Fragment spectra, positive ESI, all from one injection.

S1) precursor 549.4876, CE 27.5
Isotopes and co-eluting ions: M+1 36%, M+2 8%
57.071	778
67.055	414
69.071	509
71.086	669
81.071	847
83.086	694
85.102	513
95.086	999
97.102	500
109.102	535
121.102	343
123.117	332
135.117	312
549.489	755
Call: Ion formula C35H65O4+; adduct and structure open. Likely class: Glycerolipids. It comes off at 1217 s.
Peaks:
57.071: C4H9+
67.055: C5H7+
69.071: C5H9+
71.086: C5H11+
81.071: C6H9+
83.086: C6H11+
85.102: C6H13+
95.086: C7H11+
97.102: C7H13+
109.102: C8H13+
121.102: C9H13+
123.117: C9H15+
135.117: C10H15+
549.489: precursor

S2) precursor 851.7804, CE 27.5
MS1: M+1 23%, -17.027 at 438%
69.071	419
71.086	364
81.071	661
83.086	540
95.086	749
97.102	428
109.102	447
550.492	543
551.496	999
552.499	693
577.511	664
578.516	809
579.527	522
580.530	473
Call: Ion formula C52H103N2O6+; adduct and structure open. This ion alone may not settle the call. It comes off at 1210 s.
Peaks:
69.071: C5H9+
71.086: C5H11+
81.071: C6H9+
83.086: C6H11+
95.086: C7H11+
97.102: C7H13+
109.102: C8H13+
577.511: C36H67NO4+•
578.516: C36H68NO4+
580.530: C36H70NO4+

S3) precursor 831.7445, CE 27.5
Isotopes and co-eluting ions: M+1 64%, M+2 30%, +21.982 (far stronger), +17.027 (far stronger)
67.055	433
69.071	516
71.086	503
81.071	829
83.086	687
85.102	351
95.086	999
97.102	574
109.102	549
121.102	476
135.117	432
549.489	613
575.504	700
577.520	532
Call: Best ion formula, uncertain: C53H99O6+. It comes off at 1216 s.
Peaks:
67.055: C5H7+
69.071: C5H9+
71.086: C5H11+
81.071: C6H9+
83.086: C6H11+
85.102: C6H13+
95.086: C7H11+
97.102: C7H13+
109.102: C8H13+
121.102: C9H13+
135.117: C10H15+
549.489: C35H65O4+
575.504: C37H67O4+
577.520: C37H69O4+

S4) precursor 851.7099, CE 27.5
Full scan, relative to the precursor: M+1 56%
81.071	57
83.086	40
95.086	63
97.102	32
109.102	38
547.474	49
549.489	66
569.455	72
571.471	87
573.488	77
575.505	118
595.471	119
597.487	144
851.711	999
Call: Ion C53H96NaO6+, likely [M+Na]+ of C53H96O6; structure open. Likely class: Glycerolipids. It comes off at 1198 s.
Peaks:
81.071: C6H9+
83.086: C6H11+
95.086: C7H11+
97.102: C7H13+
109.102: C8H13+
569.455: C35H62NaO4+
571.471: C35H64NaO4+
595.471: C37H64NaO4+
597.487: C37H66NaO4+
851.711: precursor

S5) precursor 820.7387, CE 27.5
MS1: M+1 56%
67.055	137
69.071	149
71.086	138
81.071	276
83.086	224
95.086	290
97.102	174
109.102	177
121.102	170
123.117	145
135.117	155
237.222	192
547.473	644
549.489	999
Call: triacylglycerol; TG 48:2; C51H94O6; [M+NH4]+. Sum composition; the individual chains are not resolved. It comes off at 1198 s.
Peaks:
67.055: C5H7+
69.071: C5H9+
71.086: C5H11+
81.071: C6H9+
83.086: C6H11+
95.086: C7H11+
97.102: C7H13+
109.102: C8H13+
121.102: C9H13+
123.117: C9H15+
135.117: C10H15+
237.222: C16H29O+
547.473: C35H63O4+
549.489: C35H65O4+

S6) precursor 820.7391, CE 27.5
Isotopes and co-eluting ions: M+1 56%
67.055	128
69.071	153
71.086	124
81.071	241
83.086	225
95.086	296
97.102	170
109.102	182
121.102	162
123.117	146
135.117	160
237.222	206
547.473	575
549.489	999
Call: Lipid: TG 48:2 (C51H94O6, [M+NH4]+). Sum composition; the individual chains are not resolved. It comes off at 1208 s.
Peaks:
67.055: C5H7+
69.071: C5H9+
71.086: C5H11+
81.071: C6H9+
83.086: C6H11+
95.086: C7H11+
97.102: C7H13+
109.102: C8H13+
121.102: C9H13+
123.117: C9H15+
135.117: C10H15+
237.222: C16H29O+
547.473: C35H63O4+
549.489: C35H65O4+

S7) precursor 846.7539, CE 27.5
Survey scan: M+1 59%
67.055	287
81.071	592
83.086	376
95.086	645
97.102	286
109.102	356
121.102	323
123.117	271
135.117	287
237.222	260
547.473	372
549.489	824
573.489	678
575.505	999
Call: Lipid: TG 50:3 (C53H96O6, [M+NH4]+). Sum composition; the individual chains are not resolved. It comes off at 1192 s.
Peaks:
67.055: C5H7+
81.071: C6H9+
83.086: C6H11+
95.086: C7H11+
97.102: C7H13+
109.102: C8H13+
121.102: C9H13+
123.117: C9H15+
135.117: C10H15+
237.222: C16H29O+
547.473: C35H63O4+
549.489: C35H65O4+
573.489: C37H65O4+
575.505: C37H67O4+

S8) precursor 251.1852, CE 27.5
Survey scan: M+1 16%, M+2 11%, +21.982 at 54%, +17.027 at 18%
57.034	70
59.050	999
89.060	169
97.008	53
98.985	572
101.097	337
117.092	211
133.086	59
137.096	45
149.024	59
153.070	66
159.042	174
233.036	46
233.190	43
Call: Ion C12H27O5+, likely [M+H]+ of C12H26O5; structure open. Likely class: Organooxygen compounds. It comes off at 1191 s.
Candidates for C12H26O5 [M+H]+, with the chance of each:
Tetrapropylene glycol, CC(O)COC(C)COC(C)COC(C)CO: 0.31
1-[2-[2-(2-hydroxypropoxy)propoxy]propoxy]propan-2-ol, CC(O)COCC(C)OCC(C)OCC(C)O: 0.06
3-[3-[3-(3-hydroxypropoxy)propoxy]propoxy]propan-1-ol, OCCCOCCCOCCCOCCCO: 0.05
CC(O)COC(C)COCC(C)OCC(C)O: 0.03
none of these: 0.55
Peaks:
57.034: C3H5O+ (loss of C9H22O4)
59.050: C3H7O+ (loss of C9H20O4)
89.060: C4H9O2+ (loss of C8H18O3)
101.097: C6H13O+ (loss of C6H14O4)
117.092: C6H13O2+ (loss of C6H14O3)
133.086: C6H13O3+ (loss of C6H14O2)
137.096: C9H13O+ (loss of C3H14O4)

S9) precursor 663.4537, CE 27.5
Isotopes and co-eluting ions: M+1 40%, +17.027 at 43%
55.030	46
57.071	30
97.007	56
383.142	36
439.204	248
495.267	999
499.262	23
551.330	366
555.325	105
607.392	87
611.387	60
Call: [M+H]+, C42H63O4P, CC(C)(C)c1ccc(OP(=O)(Oc2ccc(C(C)(C)C)cc2C(C)(C)C)Oc2ccc(C(C)(C)C)cc2C(C)(C)C)c(C(C)(C)C)c1, Tris(2,4-di-tert-butylphenyl)phosphate [level 2]. Class: Organic phosphoric acids and derivatives. It comes off at 1208 s.
Peaks:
383.142: C22H24O4P+
439.204: C26H32O4P+
495.267: C30H40O4P+ (loss of C12H24)
551.330: C34H48O4P+ (loss of C8H16)
607.392: C38H56O4P+ (loss of C4H8)

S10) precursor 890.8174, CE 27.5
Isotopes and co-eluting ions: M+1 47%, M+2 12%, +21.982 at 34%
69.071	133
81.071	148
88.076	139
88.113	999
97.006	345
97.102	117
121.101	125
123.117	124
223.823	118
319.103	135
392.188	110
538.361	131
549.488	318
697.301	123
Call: Ion formula C56H108NO6+; adduct and structure open. It comes off at 1215 s.
Peaks:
69.071: C5H9+
81.071: C6H9+
97.102: C7H13+
121.101: C9H13+
123.117: C9H15+

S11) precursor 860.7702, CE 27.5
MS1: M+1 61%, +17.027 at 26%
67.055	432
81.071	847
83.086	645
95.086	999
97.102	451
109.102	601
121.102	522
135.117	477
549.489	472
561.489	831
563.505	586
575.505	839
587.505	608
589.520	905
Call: triacylglycerol; TG 51:3; C54H98O6; [M+NH4]+. Only the total of carbons and double bonds is known. It comes off at 1199 s.
Peaks:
67.055: C5H7+
81.071: C6H9+
83.086: C6H11+
95.086: C7H11+
97.102: C7H13+
109.102: C8H13+
121.102: C9H13+
135.117: C10H15+
549.489: C35H65O4+
561.489: C36H65O4+
563.505: C36H67O4+
575.505: C37H67O4+
587.505: C38H67O4+
589.520: C38H69O4+

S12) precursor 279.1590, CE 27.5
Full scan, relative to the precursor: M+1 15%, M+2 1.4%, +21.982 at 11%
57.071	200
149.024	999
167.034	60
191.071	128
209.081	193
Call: Ion C16H23O4+, likely [M+H]+ of C16H22O4; structure open. Likely class: Benzene and substituted derivatives. It comes off at 1190 s.
Candidates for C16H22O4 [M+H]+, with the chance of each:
2-O-pentan-2-yl 1-O-propyl benzene-1,2-dicarboxylate, CCCOC(=O)c1ccccc1C(=O)OC(C)CCC: 0.06
Dibutyl phthalate, CCCCOC(=O)c1ccccc1C(=O)OCCCC: 0.04
Diisobutyl phthalate, CC(C)COC(=O)c1ccccc1C(=O)OCC(C)C: 0.03
none of these: 0.87
Peaks:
57.071: C4H9+
149.024: C8H5O3+ (loss of C8H18O)
167.034: C8H7O4+ (loss of C8H16)
191.071: C11H11O3+ (loss of C5H12O)
209.081: C11H13O4+ (loss of C5H10)

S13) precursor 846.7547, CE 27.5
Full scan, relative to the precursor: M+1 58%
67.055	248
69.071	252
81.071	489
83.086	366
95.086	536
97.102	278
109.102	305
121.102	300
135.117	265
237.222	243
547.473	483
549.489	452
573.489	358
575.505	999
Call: [M+NH4]+ of TG 50:3, C53H96O6 (rule-based lipid annotation). Only the total of carbons and double bonds is known. It comes off at 1203 s.
Peaks:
67.055: C5H7+
69.071: C5H9+
81.071: C6H9+
83.086: C6H11+
95.086: C7H11+
97.102: C7H13+
109.102: C8H13+
121.102: C9H13+
135.117: C10H15+
237.222: C16H29O+
547.473: C35H63O4+
549.489: C35H65O4+
573.489: C37H65O4+
575.505: C37H67O4+

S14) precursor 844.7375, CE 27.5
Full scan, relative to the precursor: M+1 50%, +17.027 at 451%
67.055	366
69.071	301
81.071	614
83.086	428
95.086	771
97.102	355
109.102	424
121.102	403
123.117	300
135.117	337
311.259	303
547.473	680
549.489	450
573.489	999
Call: Level 3: TG 50:4 | C53H94O6 | [M+NH4]+. Sum composition; the individual chains are not resolved. It comes off at 1195 s.
Peaks:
67.055: C5H7+
69.071: C5H9+
81.071: C6H9+
83.086: C6H11+
95.086: C7H11+
97.102: C7H13+
109.102: C8H13+
121.102: C9H13+
123.117: C9H15+
135.117: C10H15+
311.259: C19H35O3+
547.473: C35H63O4+
549.489: C35H65O4+
573.489: C37H65O4+

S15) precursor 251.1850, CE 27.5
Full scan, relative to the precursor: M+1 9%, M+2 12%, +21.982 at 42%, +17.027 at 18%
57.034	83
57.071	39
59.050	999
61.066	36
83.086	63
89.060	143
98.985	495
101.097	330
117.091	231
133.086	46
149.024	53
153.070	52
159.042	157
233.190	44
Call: Ion C12H27O5+, likely [M+H]+ of C12H26O5; structure open. Likely class: Organooxygen compounds. It comes off at 1213 s.
Candidates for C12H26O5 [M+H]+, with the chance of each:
Tetrapropylene glycol, CC(O)COC(C)COC(C)COC(C)CO: 0.31
1-[2-[2-(2-hydroxypropoxy)propoxy]propoxy]propan-2-ol, CC(O)COCC(C)OCC(C)OCC(C)O: 0.06
3-[3-[3-(3-hydroxypropoxy)propoxy]propoxy]propan-1-ol, OCCCOCCCOCCCOCCCO: 0.05
CC(O)COC(C)COCC(C)OCC(C)O: 0.03
none of these: 0.55
Peaks:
57.034: C3H5O+ (loss of C9H22O4)
59.050: C3H7O+ (loss of C9H20O4)
83.086: C6H11+ (loss of C6H16O5)
89.060: C4H9O2+ (loss of C8H18O3)
101.097: C6H13O+ (loss of C6H14O4)
117.091: C6H13O2+ (loss of C6H14O3)
133.086: C6H13O3+ (loss of C6H14O2)

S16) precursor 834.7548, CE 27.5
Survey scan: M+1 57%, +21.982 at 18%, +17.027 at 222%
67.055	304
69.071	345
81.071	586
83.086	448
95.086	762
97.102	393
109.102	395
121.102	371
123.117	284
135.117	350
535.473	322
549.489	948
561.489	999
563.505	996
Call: [M+NH4]+ of TG 49:2, C52H96O6 (rule-based lipid annotation). Sum composition; the individual chains are not resolved. It comes off at 1212 s.
Peaks:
67.055: C5H7+
69.071: C5H9+
81.071: C6H9+
83.086: C6H11+
95.086: C7H11+
97.102: C7H13+
109.102: C8H13+
121.102: C9H13+
123.117: C9H15+
135.117: C10H15+
535.473: C34H63O4+
549.489: C35H65O4+
561.489: C36H65O4+
563.505: C36H67O4+

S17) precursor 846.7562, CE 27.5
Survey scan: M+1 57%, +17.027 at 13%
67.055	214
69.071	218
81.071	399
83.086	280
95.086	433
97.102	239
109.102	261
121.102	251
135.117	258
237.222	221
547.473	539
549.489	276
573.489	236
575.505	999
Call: Level 3: TG 50:3 | C53H96O6 | [M+NH4]+. It comes off at 1214 s.
Peaks:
67.055: C5H7+
69.071: C5H9+
81.071: C6H9+
83.086: C6H11+
95.086: C7H11+
97.102: C7H13+
109.102: C8H13+
121.102: C9H13+
135.117: C10H15+
237.222: C16H29O+
547.473: C35H63O4+
549.489: C35H65O4+
573.489: C37H65O4+
575.505: C37H67O4+

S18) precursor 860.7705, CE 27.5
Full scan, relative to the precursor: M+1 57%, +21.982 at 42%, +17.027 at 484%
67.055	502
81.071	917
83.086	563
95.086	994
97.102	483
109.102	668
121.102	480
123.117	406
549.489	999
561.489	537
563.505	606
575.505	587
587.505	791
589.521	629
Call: Level 3: TG 51:3 | C54H98O6 | [M+NH4]+. It comes off at 1210 s.
Peaks:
67.055: C5H7+
81.071: C6H9+
83.086: C6H11+
95.086: C7H11+
97.102: C7H13+
109.102: C8H13+
121.102: C9H13+
123.117: C9H15+
549.489: C35H65O4+
561.489: C36H65O4+
563.505: C36H67O4+
575.505: C37H67O4+
587.505: C38H67O4+
589.521: C38H69O4+

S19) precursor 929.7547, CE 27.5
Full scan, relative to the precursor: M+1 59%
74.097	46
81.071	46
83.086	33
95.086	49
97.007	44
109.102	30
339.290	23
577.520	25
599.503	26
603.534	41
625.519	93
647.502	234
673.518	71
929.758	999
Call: Best ion formula, uncertain: C59H102NaO6+. It comes off at 1197 s.
Peaks:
81.071: C6H9+
83.086: C6H11+
95.086: C7H11+
109.102: C8H13+
339.290: C21H39O3+
599.503: C37H68NaO4+
603.534: C37H72NaO4+
625.519: C39H70NaO4+
647.502: C41H68NaO4+
673.518: C43H70NaO4+
929.758: precursor

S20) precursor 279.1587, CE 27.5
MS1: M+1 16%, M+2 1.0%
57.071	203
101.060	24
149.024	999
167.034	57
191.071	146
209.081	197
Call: Ion C16H23O4+, likely [M+H]+ of C16H22O4; structure open. Likely class: Benzene and substituted derivatives. It comes off at 1212 s.
Candidates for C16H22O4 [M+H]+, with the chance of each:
2-O-pentan-2-yl 1-O-propyl benzene-1,2-dicarboxylate, CCCOC(=O)c1ccccc1C(=O)OC(C)CCC: 0.06
Dibutyl phthalate, CCCCOC(=O)c1ccccc1C(=O)OCCCC: 0.04
Diisobutyl phthalate, CC(C)COC(=O)c1ccccc1C(=O)OCC(C)C: 0.03
none of these: 0.87
Peaks:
57.071: C4H9+
149.024: C8H5O3+ (loss of C8H18O)
167.034: C8H7O4+ (loss of C8H16)
191.071: C11H11O3+ (loss of C5H12O)
209.081: C11H13O4+ (loss of C5H10)

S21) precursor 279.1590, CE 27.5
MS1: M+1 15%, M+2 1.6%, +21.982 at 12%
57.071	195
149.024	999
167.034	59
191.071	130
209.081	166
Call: Ion C16H23O4+, likely [M+H]+ of C16H22O4; structure open. Likely class: Benzene and substituted derivatives. It comes off at 1201 s.
Candidates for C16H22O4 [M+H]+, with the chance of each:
2-O-pentan-2-yl 1-O-propyl benzene-1,2-dicarboxylate, CCCOC(=O)c1ccccc1C(=O)OC(C)CCC: 0.06
Dibutyl phthalate, CCCCOC(=O)c1ccccc1C(=O)OCCCC: 0.04
Diisobutyl phthalate, CC(C)COC(=O)c1ccccc1C(=O)OCC(C)C: 0.03
none of these: 0.87
Peaks:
57.071: C4H9+
149.024: C8H5O3+ (loss of C8H18O)
167.034: C8H7O4+ (loss of C8H16)
191.071: C11H11O3+ (loss of C5H12O)
209.081: C11H13O4+ (loss of C5H10)

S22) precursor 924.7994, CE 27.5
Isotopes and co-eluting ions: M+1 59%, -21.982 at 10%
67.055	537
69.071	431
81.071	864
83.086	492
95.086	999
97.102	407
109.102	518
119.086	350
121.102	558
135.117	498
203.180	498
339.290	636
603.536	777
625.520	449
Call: [M+NH4]+ of TG 56:6, C59H102O6 (rule-based lipid annotation). Sum composition; the individual chains are not resolved. It comes off at 1193 s.
Peaks:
67.055: C5H7+
69.071: C5H9+
81.071: C6H9+
83.086: C6H11+
95.086: C7H11+
97.102: C7H13+
109.102: C8H13+
119.086: C9H11+
121.102: C9H13+
135.117: C10H15+
203.180: C15H23+
339.290: C21H39O3+
603.536: C39H71O4+
625.520: C41H69O4+

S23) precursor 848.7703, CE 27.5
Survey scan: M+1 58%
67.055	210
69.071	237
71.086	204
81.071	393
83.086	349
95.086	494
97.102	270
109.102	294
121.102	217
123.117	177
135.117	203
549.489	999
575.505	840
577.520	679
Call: Lipid: TG 50:2 (C53H98O6, [M+NH4]+). It comes off at 1214 s.
Peaks:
67.055: C5H7+
69.071: C5H9+
71.086: C5H11+
81.071: C6H9+
83.086: C6H11+
95.086: C7H11+
97.102: C7H13+
109.102: C8H13+
121.102: C9H13+
123.117: C9H15+
135.117: C10H15+
549.489: C35H65O4+
575.505: C37H67O4+
577.520: C37H69O4+

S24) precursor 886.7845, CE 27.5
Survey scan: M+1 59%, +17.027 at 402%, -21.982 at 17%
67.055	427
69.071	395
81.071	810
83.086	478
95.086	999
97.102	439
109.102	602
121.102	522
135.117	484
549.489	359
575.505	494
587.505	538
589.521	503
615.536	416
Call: Level 3: TG 53:4 | C56H100O6 | [M+NH4]+. It comes off at 1205 s.
Peaks:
67.055: C5H7+
69.071: C5H9+
81.071: C6H9+
83.086: C6H11+
95.086: C7H11+
97.102: C7H13+
109.102: C8H13+
121.102: C9H13+
135.117: C10H15+
549.489: C35H65O4+
575.505: C37H67O4+
587.505: C38H67O4+
589.521: C38H69O4+
615.536: C40H71O4+

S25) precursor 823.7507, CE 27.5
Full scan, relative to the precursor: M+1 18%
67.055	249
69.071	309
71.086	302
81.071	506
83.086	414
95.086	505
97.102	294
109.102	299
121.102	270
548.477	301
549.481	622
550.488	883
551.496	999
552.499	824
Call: Ion formula C50H99N2O6+; adduct and structure open. This ion alone may not settle the call. It comes off at 1191 s.
Peaks:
67.055: C5H7+
69.071: C5H9+
71.086: C5H11+
81.071: C6H9+
83.086: C6H11+
95.086: C7H11+
97.102: C7H13+
109.102: C8H13+
121.102: C9H13+
552.499: C34H66NO4+

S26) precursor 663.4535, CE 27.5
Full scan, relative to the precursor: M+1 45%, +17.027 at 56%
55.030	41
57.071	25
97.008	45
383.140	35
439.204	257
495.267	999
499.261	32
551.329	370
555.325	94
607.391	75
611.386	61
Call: [M+H]+ of Tris(2,4-di-tert-butylphenyl)phosphate (C42H63O4P); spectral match. CC(C)(C)c1ccc(OP(=O)(Oc2ccc(C(C)(C)C)cc2C(C)(C)C)Oc2ccc(C(C)(C)C)cc2C(C)(C)C)c(C(C)(C)C)c1. (Organic acids and derivatives > Organic phosphoric acids and derivatives). It comes off at 1192 s.
Peaks:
439.204: C26H32O4P+
495.267: C30H40O4P+ (loss of C12H24)
551.329: C34H48O4P+ (loss of C8H16)
607.391: C38H56O4P+ (loss of C4H8)

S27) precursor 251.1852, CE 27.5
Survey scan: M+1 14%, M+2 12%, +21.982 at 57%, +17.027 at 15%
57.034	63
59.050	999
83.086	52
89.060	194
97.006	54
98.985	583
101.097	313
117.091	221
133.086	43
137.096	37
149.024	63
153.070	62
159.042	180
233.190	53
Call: Ion C12H27O5+, likely [M+H]+ of C12H26O5; structure open. Likely class: Organooxygen compounds. It comes off at 1202 s.
Candidates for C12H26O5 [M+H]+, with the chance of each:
Tetrapropylene glycol, CC(O)COC(C)COC(C)COC(C)CO: 0.31
1-[2-[2-(2-hydroxypropoxy)propoxy]propoxy]propan-2-ol, CC(O)COCC(C)OCC(C)OCC(C)O: 0.06
3-[3-[3-(3-hydroxypropoxy)propoxy]propoxy]propan-1-ol, OCCCOCCCOCCCOCCCO: 0.05
CC(O)COC(C)COCC(C)OCC(C)O: 0.03
none of these: 0.55
Peaks:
57.034: C3H5O+ (loss of C9H22O4)
59.050: C3H7O+ (loss of C9H20O4)
83.086: C6H11+ (loss of C6H16O5)
89.060: C4H9O2+ (loss of C8H18O3)
101.097: C6H13O+ (loss of C6H14O4)
117.091: C6H13O2+ (loss of C6H14O3)
133.086: C6H13O3+ (loss of C6H14O2)

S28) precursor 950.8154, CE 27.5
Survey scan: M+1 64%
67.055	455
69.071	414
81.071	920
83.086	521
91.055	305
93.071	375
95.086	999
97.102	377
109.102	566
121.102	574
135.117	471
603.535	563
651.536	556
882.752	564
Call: Level 3: TG 58:7 | C61H104O6 | [M+NH4]+. It comes off at 1208 s.
Peaks:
67.055: C5H7+
69.071: C5H9+
81.071: C6H9+
83.086: C6H11+
91.055: C7H7+
93.071: C7H9+
95.086: C7H11+
97.102: C7H13+
109.102: C8H13+
121.102: C9H13+
135.117: C10H15+
603.535: C39H71O4+
651.536: C43H71O4+
882.752: C60H98O4+•

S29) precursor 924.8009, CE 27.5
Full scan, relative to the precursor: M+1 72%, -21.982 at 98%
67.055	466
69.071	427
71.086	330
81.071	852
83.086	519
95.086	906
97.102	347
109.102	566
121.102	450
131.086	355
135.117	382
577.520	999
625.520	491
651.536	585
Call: triacylglycerol; TG 56:6; C59H102O6; [M+NH4]+. Only the total of carbons and double bonds is known. It comes off at 1214 s.
Peaks:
67.055: C5H7+
69.071: C5H9+
71.086: C5H11+
81.071: C6H9+
83.086: C6H11+
95.086: C7H11+
97.102: C7H13+
109.102: C8H13+
121.102: C9H13+
131.086: C10H11+
135.117: C10H15+
577.520: C37H69O4+
625.520: C41H69O4+
651.536: C43H71O4+

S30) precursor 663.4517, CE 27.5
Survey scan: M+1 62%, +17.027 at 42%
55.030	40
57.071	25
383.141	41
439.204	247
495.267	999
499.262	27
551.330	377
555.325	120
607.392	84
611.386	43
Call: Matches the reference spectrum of Tris(2,4-di-tert-butylphenyl)phosphate. Formula C42H63O4P, ion [M+H]+, structure CC(C)(C)c1ccc(OP(=O)(Oc2ccc(C(C)(C)C)cc2C(C)(C)C)Oc2ccc(C(C)(C)C)cc2C(C)(C)C)c(C(C)(C)C)c1. Belongs to Organic phosphoric acids and derivatives. It comes off at 1218 s.
Peaks:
383.141: C22H24O4P+
439.204: C26H32O4P+
495.267: C30H40O4P+ (loss of C12H24)
551.330: C34H48O4P+ (loss of C8H16)
607.392: C38H56O4P+ (loss of C4H8)

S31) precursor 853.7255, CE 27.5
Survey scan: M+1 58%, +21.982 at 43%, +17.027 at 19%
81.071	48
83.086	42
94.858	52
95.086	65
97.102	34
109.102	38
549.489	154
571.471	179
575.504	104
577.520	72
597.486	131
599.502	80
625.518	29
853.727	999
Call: Ion C53H98NaO6+, likely [M+Na]+ of C53H98O6; structure open. Likely class: Glycerolipids. It comes off at 1209 s.
Peaks:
81.071: C6H9+
83.086: C6H11+
95.086: C7H11+
97.102: C7H13+
109.102: C8H13+
571.471: C35H64NaO4+
597.486: C37H66NaO4+
599.502: C37H68NaO4+
625.518: C39H70NaO4+
853.727: precursor

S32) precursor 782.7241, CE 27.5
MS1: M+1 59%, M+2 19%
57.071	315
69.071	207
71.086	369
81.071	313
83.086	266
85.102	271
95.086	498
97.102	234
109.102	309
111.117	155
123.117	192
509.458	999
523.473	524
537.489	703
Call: Lipid: TG 45:0 (C48H92O6, [M+NH4]+). It comes off at 1192 s.
Peaks:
57.071: C4H9+
69.071: C5H9+
71.086: C5H11+
81.071: C6H9+
83.086: C6H11+
85.102: C6H13+
95.086: C7H11+
97.102: C7H13+
109.102: C8H13+
111.117: C8H15+
123.117: C9H15+
509.458: C32H61O4+
523.473: C33H63O4+
537.489: C34H65O4+

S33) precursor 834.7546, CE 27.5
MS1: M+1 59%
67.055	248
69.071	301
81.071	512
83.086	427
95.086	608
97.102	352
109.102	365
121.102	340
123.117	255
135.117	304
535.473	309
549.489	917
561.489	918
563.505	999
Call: Lipid: TG 49:2 (C52H96O6, [M+NH4]+). Only the total of carbons and double bonds is known. It comes off at 1201 s.
Peaks:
67.055: C5H7+
69.071: C5H9+
81.071: C6H9+
83.086: C6H11+
95.086: C7H11+
97.102: C7H13+
109.102: C8H13+
121.102: C9H13+
123.117: C9H15+
135.117: C10H15+
535.473: C34H63O4+
549.489: C35H65O4+
561.489: C36H65O4+
563.505: C36H67O4+

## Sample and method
Organism or sample type: Homo sapiens
Mass spectrometer: Thermo Q Exactive Orbitrap
Treatment: adipogenic differentiation cocktail
Extract: hexane phase
Method: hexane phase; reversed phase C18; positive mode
Strain: TERT-hWA
Material: Adipocyte spheroids
Time: day 12
Study: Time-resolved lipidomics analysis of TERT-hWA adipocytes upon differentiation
